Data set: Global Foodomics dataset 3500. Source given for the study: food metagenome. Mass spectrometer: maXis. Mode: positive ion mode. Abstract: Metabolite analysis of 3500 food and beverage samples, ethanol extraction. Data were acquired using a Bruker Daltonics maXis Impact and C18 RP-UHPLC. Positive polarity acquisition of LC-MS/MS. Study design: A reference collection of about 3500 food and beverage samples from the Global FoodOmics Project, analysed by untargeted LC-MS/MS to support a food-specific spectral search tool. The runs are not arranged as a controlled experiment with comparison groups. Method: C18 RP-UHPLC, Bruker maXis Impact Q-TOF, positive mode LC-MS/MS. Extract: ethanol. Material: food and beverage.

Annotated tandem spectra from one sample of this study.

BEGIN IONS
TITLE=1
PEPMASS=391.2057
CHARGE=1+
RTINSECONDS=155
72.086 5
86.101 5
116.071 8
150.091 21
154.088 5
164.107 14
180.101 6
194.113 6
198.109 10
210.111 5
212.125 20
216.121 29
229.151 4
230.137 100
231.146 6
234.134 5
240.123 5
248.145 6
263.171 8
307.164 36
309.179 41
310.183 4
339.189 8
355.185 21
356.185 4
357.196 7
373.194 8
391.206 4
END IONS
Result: Main product ions: 355.185 C17H27N2O6+, 309.179 C16H25N2O4+, 307.164 C16H23N2O4+, 230.137 C11H20NO4+, 216.121 C10H18NO4+, 150.091 C9H12NO+. Ion C17H31N2O8+, likely [M+H]+ of C17H30N2O8; structure open. Class: Carboxylic acids and derivatives. Confidence 0.97.
Candidates for C17H30N2O8 [M+H]+, with the chance of each: 0.12 CC(C)CC(NCC(=O)C(O)C(O)C(O)CO)C(=O)N1CCCC1C(=O)O (in silico) | 0.04 CCC(C)C(NCC(=O)C(O)C(O)C(O)CO)C(=O)N1CCCC1C(=O)O (in silico) | 0.84 something else

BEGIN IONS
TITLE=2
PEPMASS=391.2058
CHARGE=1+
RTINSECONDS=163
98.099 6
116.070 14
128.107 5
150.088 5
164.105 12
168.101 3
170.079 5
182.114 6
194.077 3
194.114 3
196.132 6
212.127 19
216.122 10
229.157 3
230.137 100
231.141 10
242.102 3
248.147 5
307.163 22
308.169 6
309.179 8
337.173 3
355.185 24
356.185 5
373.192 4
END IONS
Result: Fragment formulas: 355.185 C17H27N2O6+, 307.163 C16H23N2O4+, 230.137 C11H20NO4+. Ion C17H31N2O8+, likely [M+H]+ of C17H30N2O8; structure open. Confidence 0.93.
Candidates for C17H30N2O8 [M+H]+, with the chance of each: 0.17 CC(C)CC(NCC(=O)C(O)C(O)C(O)CO)C(=O)N1CCCC1C(=O)O (in silico) | 0.03 CCC(C)C(NCC(=O)C(O)C(O)C(O)CO)C(=O)N1CCCC1C(=O)O (in silico) | 0.80 something else

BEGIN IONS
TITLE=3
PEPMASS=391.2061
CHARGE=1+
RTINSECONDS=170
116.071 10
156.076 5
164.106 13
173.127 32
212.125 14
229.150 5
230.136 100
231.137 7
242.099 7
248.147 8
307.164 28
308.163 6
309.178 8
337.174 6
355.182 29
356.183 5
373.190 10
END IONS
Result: Fragments: 355.182 C17H27N2O6+, 307.164 C16H23N2O4+, 230.136 C11H20NO4+, 212.125 C11H18NO3+, 173.127 C8H17N2O2+, 164.106 C10H14NO+. Ion C17H31N2O8+, likely [M+H]+ of C17H30N2O8; structure open. Class: Carboxylic acids and derivatives. Confidence 0.92.
Candidates for C17H30N2O8 [M+H]+, with the chance of each: 0.17 CC(C)CC(NCC(=O)C(O)C(O)C(O)CO)C(=O)N1CCCC1C(=O)O (in silico) | 0.03 CCC(C)C(NCC(=O)C(O)C(O)C(O)CO)C(=O)N1CCCC1C(=O)O (in silico) | 0.80 something else

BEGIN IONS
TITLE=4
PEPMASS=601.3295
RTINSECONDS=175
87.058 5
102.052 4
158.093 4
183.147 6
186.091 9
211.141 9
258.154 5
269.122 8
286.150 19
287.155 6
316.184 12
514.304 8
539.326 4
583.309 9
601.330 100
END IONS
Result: No confident match or formula.

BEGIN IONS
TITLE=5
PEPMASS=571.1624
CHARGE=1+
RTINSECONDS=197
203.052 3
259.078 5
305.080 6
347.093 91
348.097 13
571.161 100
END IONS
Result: Ion C23H32NaO15+, likely [M+Na]+ of C23H32O15; structure open. Confidence 0.96.
Candidates for C23H32O15 [M+Na]+, with the chance of each: 0.13 COc1cc(C=CC(=O)OC2OC(COC3OC(CO)C(O)C(O)C3O)C(O)C(O)C2O)cc(OC)c1O (in silico) | 0.06 COc1cc(OC2OC(COC3OC(CO)C(O)C(O)C3O)C(O)C(O)C2O)c2c(c1C)OC(OC)C2=O | 0.04 COc1cc(C=CC(=O)O)cc(OC)c1OC1OC(COC2OC(CO)C(O)C(O)C2O)C(O)C(O)C1O (in silico) | 0.77 something else

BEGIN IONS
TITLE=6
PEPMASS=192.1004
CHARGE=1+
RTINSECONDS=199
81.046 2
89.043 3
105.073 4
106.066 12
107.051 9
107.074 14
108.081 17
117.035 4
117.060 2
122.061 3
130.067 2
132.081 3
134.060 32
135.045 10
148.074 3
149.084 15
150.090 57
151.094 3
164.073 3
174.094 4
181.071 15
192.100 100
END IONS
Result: Fragments: 150.090 C9H12NO+, 134.060 C8H8NO+, 108.081 C7H10N+. The ion is C11H14NO2+. Confidence 1.00.

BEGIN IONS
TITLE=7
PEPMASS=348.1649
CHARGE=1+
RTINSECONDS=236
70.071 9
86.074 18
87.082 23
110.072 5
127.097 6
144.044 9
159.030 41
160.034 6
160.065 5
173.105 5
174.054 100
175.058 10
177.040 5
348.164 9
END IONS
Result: Fragments: 174.054 C10H8NO2+, 144.044 C9H6NO+, 127.097 C5H11N4+. Ion C16H22N5O4+, likely [M+H]+ of C16H21N5O4; structure open. Class: Carboxylic acids and derivatives. Confidence 0.96.

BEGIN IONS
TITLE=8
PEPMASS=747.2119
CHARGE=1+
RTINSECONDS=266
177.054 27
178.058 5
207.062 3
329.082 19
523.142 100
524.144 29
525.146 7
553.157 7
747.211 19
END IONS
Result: Ion C33H40NaO18+, likely [M+Na]+ of C33H40O18; structure open. Confidence 0.99.
Candidates for C33H40O18 [M+Na]+, with the chance of each: 0.14 2-Feruloyl-1-sinapoylgentiobiose, COc1cc(C=CC(=O)OC2C(OC(=O)C=Cc3cc(OC)c(O)c(OC)c3)OC(COC3OC(CO)C(O)C(O)C3O)C(O)C2O)ccc1O | 0.86 something else

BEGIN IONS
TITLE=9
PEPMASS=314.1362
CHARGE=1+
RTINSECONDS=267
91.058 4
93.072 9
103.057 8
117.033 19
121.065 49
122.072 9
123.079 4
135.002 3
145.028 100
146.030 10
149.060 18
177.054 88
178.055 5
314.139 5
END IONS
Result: Peaks explained: 177.054 C10H9O3+, 149.060 C9H9O2+, 145.028 C9H5O2+, 121.065 C8H9O+, 117.033 C8H5O+. feruloyltyramine, C18H19NO4, [M+H]+, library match (level 2). SMILES Oc1ccc(C=CC(=O)NCCc2ccc(O)cc2)cc1OC

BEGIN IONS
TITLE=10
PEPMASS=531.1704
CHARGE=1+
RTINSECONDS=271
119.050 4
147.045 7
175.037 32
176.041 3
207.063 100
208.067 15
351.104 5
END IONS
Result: Fragment formulas: 351.104 C17H19O8+, 207.063 C11H11O4+, 175.037 C10H7O3+, 147.045 C9H7O2+. The ion is C23H31O14+. Class: Cinnamic acids and derivatives. Confidence 1.00.

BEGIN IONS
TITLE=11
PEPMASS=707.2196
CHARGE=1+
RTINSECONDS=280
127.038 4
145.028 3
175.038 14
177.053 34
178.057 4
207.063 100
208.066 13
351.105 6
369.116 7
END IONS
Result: Assigned ions: 207.063 C11H11O4+, 177.053 C10H9O3+. The ion is C33H39O17+. Class: Cinnamic acids and derivatives. Confidence 0.96.
Candidates for C33H40O18 [M+H-H2O]+, with the chance of each: 0.06 2-Feruloyl-1-sinapoylgentiobiose, COc1cc(C=CC(=O)OC2C(OC(=O)C=Cc3cc(OC)c(O)c(OC)c3)OC(COC3OC(CO)C(O)C(O)C3O)C(O)C2O)ccc1O | 0.04 Arillanin A, COc1cc(C=CC(=O)OC2C(O)C(CO)OC2(CO)OC2OC(COC(=O)C=Cc3cc(OC)c(O)c(OC)c3)C(O)C(O)C2O)ccc1O | 0.03 COc1cc(C=CC(=O)OC2C(O)C(CO)OC(OC3(CO)OC(COC(=O)C=Cc4cc(OC)c(O)c(OC)c4)C(O)C3O)C2O)ccc1O | 0.87 something else

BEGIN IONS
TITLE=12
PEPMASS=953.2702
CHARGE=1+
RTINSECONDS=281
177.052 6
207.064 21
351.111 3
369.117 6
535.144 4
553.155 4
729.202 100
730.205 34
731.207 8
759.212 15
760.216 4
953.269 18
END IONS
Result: Ion C44H50NaO22+, likely [M+Na]+ of C44H50O22; structure open. Class: Cinnamic acids and derivatives. Confidence 0.96.
Candidates for C44H50O22 [M+Na]+, with the chance of each: 0.21 2-Feruloyl-1,2'-disinapoylgentiobiose, COc1cc(C=CC(=O)OC2C(OC(=O)C=Cc3cc(OC)c(O)c(OC)c3)OC(COC3OC(CO)C(O)C(O)C3OC(=O)C=Cc3cc(OC)c(O)c(OC)c3)C(O)C2O)ccc1O | 0.05 COc1cc(C=CC(=O)OC2C(OC(=O)C=Cc3cc(OC)c(O)c(OC)c3)OC(COC3OC(COC(=O)C=Cc4cc(OC)c(O)c(OC)c4)C(O)C(O)C3O)C(O)C2O)ccc1O (in silico) | 0.04 COc1cc(C=CC(=O)OC2C(OCC3OC(OC(=O)C=Cc4cc(OC)c(O)c(OC)c4)C(OC(=O)C=Cc4cc(OC)c(O)c(OC)c4)C(O)C3O)OC(CO)C(O)C2O)ccc1O (in silico) | 0.70 something else
